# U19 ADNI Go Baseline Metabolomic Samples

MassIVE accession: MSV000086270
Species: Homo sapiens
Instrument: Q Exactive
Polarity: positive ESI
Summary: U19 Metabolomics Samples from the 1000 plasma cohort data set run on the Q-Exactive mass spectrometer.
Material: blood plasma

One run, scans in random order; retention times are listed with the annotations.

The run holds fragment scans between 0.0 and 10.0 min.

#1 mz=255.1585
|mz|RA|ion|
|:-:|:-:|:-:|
|238.1526|19||
|237.1481|100|C14H21O3+ loss of H2O|
|232.9290|8||
|219.1383|7|C14H19O2+ loss of 2 H2O|
|209.1536|13|C13H21O2+ loss of CH2O2|
|195.1381|16|C12H19O2+ loss of C2H4O2|
|193.1583|5|C13H21O+ loss of CH2O3|
|191.1430|8|C13H19O+ loss of CH2O2 + H2O|
|181.8829|6||
|181.0861|14|C10H13O3+ loss of C4H10O|
|140.0681|8||
|136.8942|5||
|128.9534|32||
|123.0806|8|C8H11O+ loss of C6H12O3|
|121.1012|6|C9H13+ loss of C5H10O4|
|120.9876|6||
|95.0861|5|C7H11+ loss of C7H12O4|
|83.0860|8|C6H11+ loss of C8H12O4|
|82.9455|13||
|80.9484|12||
|71.0862|7|C5H11+ loss of C9H12O4|
|63.9445|5||
Call: Likely formula C14H22O4 ([M+H]+, ion C14H23O4+). Observed at 244 s.

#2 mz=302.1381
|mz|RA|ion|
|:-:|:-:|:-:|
|302.1379|46|C17H20NO4+ (precursor)|
|274.9380|6||
|202.0577|11||
|201.0543|100|C12H9O3+ loss of C5H11NO|
|143.0490|7|C10H7O+ loss of C7H13NO3|
|135.0440|10|C8H7O2+ loss of C9H13NO2|
|112.0757|5|C6H10NO+ loss of C11H10O3|
|98.9191|5||
|90.9771|16||
|82.9455|4||
|80.9484|13||
|79.0929|3||
|59.8937|3||
|56.9841|3||
|52.9160|3||
Call: Composition C17H20NO4+; not identified further. Observed at 214 s.

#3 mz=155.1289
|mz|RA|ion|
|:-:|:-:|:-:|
|155.1289|46|C7H15N4+ (precursor)|
|138.1024|15|C7H12N3+ loss of NH3|
|114.1027|40|C5H12N3+ loss of C2H3N|
|114.0664|5||
|113.1076|9|C6H13N2+ loss of CH2N2|
|112.0870|19|C5H10N3+ loss of C2H5N|
|111.0918|21|C6H11N2+ loss of CH4N2|
|110.0714|100|C5H8N3+ loss of C2H7N|
|109.0763|7|C6H9N2+ loss of CH6N2|
|98.0967|7|C6H12N+ loss of CH3N3|
|98.0715|6|C4H8N3+ loss of C3H7N|
|97.0764|25|C5H9N2+ loss of C2H6N2|
|96.0811|5|C6H10N+ loss of CH5N3|
|85.0765|9|C4H9N2+ loss of C3H6N2|
|83.0608|6|C4H7N2+ loss of C3H8N2|
|72.0814|16|C4H10N+ loss of C3H5N3|
|71.0610|6|C3H7N2+ loss of C4H8N2|
|70.0657|13|C4H8N+ loss of C3H7N3|
|69.0453|32|C3H5N2+ loss of C4H10N2|
|59.0611|5|C2H7N2+ loss of C5H8N2|
|58.0658|6|C3H8N+ loss of C4H7N3|
|56.0502|4|C3H6N+ loss of C4H9N3|
Call: Composition C7H15N4+; not identified further. Observed at 453 s.

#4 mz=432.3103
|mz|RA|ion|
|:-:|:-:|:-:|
|415.3021|35||
|414.2997|100|C26H40NO3+ loss of H2O|
|365.0109|18||
|340.2720|15||
|339.2677|41|C24H35O+ loss of C2H7NO3|
|322.2607|16||
|321.2573|34|C24H33+ loss of C2H9NO4|
|307.0522|80||
|215.1791|23|C16H23+|
|211.1477|15|C16H19+|
|161.1322|17|C12H17+|
|159.1167|15|C12H15+|
|158.0811|20|C7H12NO3+|
|147.1166|23|C11H15+|
|135.1167|20|C10H15+|
|133.1012|14|C10H13+|
|107.0858|25|C8H11+|
|95.0858|13|C7H11+|
|90.9770|22||
|81.0704|15|C6H9+|
|80.9484|19||
|76.0398|66|C2H6NO2+|
Call: Composition C26H42NO4+; not identified further. Observed at 233 s.

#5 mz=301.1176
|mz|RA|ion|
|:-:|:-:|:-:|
|301.1175|15|C16H17N2O4+ (precursor)|
|298.8554|5||
|284.1110|17||
|283.1071|100|C16H15N2O3+ loss of H2O|
|264.1929|5||
|256.1161|10||
|256.0953|7||
|255.1121|72|C15H15N2O2+ loss of CH2O2|
|242.0999|16||
|241.0966|73|C14H13N2O2+ loss of C2H4O2|
|240.0888|7||
|232.9073|6||
|227.1178|10|C14H15N2O+ loss of C2H2O3|
|226.0734|8||
|184.8037|5||
|164.9201|25||
|125.0960|5|C8H13O+ loss of C8H4N2O3|
|97.0652|5|C6H9O+|
|96.9220|12||
|90.9771|15||
|80.9483|7||
|57.0707|6|C4H9+|
Call: Composition C16H17N2O4+; not identified further. Observed at 197 s.
Chance of each structure for C16H16N2O4 [M+H]+: C=CC1=C(C)C(=CC2=NC(=O)C(CCC(=O)O)=C2C)NC1=O: 0.08; C=CC1=C(C)C(=O)NC1=CC1=C(C)C(=CCC(=O)O)C(=O)N1 (in silico): 0.06; CCc1cc(=O)n(C)c2c1C(=O)C1=C(NC(O)C=C1C)C2=O: 0.03; other: 0.83
